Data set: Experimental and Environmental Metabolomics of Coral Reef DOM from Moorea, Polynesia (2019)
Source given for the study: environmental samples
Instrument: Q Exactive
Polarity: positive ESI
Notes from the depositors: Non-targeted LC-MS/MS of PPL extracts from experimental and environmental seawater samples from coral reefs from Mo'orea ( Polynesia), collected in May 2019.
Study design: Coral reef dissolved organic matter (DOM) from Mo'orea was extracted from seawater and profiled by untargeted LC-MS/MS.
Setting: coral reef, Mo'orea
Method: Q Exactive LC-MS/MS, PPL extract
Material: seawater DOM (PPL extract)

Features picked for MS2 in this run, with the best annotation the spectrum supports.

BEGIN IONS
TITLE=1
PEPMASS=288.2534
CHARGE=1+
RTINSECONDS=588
88.076 51 C4H10NO+
106.086 100 C4H12NO2+
227.201 24 C14H27O2+ loss of C2H7NO
243.178 3
270.243 4
END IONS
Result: Lauryl diethanolamide, CCCCCCCCCCCC(=O)N(CCO)CCO or a close isomer (C16H33NO3, [M+H]+).
Ranked candidates for C16H33NO3 [M+H]+: Lauryl diethanolamide, CCCCCCCCCCCC(=O)N(CCO)CCO, p=0.10 | not listed, p=0.90

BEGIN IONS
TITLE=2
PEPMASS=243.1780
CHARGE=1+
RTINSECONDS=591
77.006 4 C2H5OS+
79.054 1 C6H7+
81.070 9 C6H9+
83.086 5 C6H11+
85.101 1 C6H13+
87.027 1 C4H7S+
91.021 3 C3H7OS+
93.070 1 C7H9+
95.086 11 C7H11+
97.101 7 C7H13+
105.037 3 C4H9OS+
107.086 1 C8H11+
109.101 11 C8H13+
111.117 5 C8H15+
115.058 1 C6H11S+
119.053 2 C5H11OS+
119.086 1 C9H11+
121.101 1 C9H13+
123.117 9 C9H15+
125.133 1 C9H17+
133.068 2 C6H13OS+
135.117 1 C10H15+
137.133 5 C10H17+
147.084 1 C7H15OS+ loss of C7H12
151.112 1 C10H15O+ loss of C4H12S
151.148 1 C11H19+ loss of C3H8OS
155.087 1
169.102 1
173.099 1 C9H17OS+ loss of C5H10
179.107 2
183.117 1
187.114 1
193.195 6 C14H25+ loss of H2OS
197.133 1
225.128 1
243.178 100 precursor
END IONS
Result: Ion formula C14H27OS+; adduct and structure open.

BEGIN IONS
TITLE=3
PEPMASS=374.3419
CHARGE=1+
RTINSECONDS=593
81.070 5 C6H9+
83.086 8 C6H11+
85.101 74 C6H13+
95.086 5 C7H11+
107.086 5 C8H11+
114.128 100 C7H16N+
121.101 5 C9H13+
126.128 20 C8H16N+
135.081 37 C9H11O+
149.096 7 C10H13O+
163.112 19 C11H15O+
166.123 14 C10H16NO+
177.128 7 C12H17O+
248.197 11
255.227 6
261.216 68
271.153 6
292.257 17
356.321 11
END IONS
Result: C25H44NO+; most likely C25H43NO as [M+H]+. No structure assigned. Class: Benzene and substituted derivatives.

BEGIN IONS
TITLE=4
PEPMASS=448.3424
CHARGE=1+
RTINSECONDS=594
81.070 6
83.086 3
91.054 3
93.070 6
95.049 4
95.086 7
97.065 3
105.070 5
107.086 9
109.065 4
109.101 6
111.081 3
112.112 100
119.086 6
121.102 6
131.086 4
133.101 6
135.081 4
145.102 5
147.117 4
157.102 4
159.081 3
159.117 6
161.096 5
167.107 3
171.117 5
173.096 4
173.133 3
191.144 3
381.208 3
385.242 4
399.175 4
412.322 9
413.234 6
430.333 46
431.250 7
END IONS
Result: Not annotated.

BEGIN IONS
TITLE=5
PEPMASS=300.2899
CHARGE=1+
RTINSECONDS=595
85.101 3 C6H13+
95.086 1
104.071 29 C4H10NO2+
205.159 1
233.154 2
251.165 2
255.178 8
258.185 1
265.180 1
300.291 100 precursor
END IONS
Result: Ion formula C18H38NO2+; adduct and structure open.

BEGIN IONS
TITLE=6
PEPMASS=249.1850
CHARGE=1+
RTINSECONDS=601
81.070 5 C6H9+
93.070 3 C7H9+
95.086 7 C7H11+
105.070 2 C8H9+
107.086 8 C8H11+
109.101 4 C8H13+
119.086 5 C9H11+
121.101 6 C9H13+
123.117 3 C9H15+
133.101 11 C10H13+
135.117 3 C10H15+
145.101 3 C11H13+
147.117 11 C11H15+
149.132 2 C11H17+
157.101 3
159.117 2 C12H15+ loss of C4H10O2
161.096 2 C11H13O+ loss of C5H12O
161.133 7 C12H17+ loss of C4H8O2
163.148 13 C12H19+ loss of C4H6O2
165.128 6 C11H17O+ loss of C5H8O
171.117 6 C13H15+ loss of C3H10O2
173.133 11 C13H17+ loss of C3H8O2
175.112 2 C12H15O+ loss of C4H10O
175.148 2 C13H19+ loss of C3H6O2
177.164 6 C13H21+ loss of C3H4O2
185.132 2 C14H17+ loss of C2H8O2
189.128 4 C13H17O+ loss of C3H8O
189.164 10 C14H21+ loss of C2H4O2
198.140 2
203.180 12 C15H23+ loss of CH2O2
207.174 8 C14H23O+ loss of C2H2O
213.164 35 C16H21+ loss of 2 H2O
217.123 3
221.190 7 C15H25O+ loss of CO
231.174 21 C16H23O+ loss of H2O
249.185 100 precursor
END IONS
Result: Ion formula C16H25O2+; adduct and structure open.

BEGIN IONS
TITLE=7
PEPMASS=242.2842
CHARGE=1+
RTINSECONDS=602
85.101 10 C6H13+
88.076 1
116.028 1
242.284 100 precursor
END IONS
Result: Ion formula C16H36N+; adduct and structure open. Class: Organonitrogen compounds.

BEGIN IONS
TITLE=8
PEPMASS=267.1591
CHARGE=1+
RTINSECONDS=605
105.034 28 C7H5O+
149.060 100 C9H9O2+
END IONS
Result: Ion formula C15H23O4+; adduct and structure open. Class: Benzene and substituted derivatives.
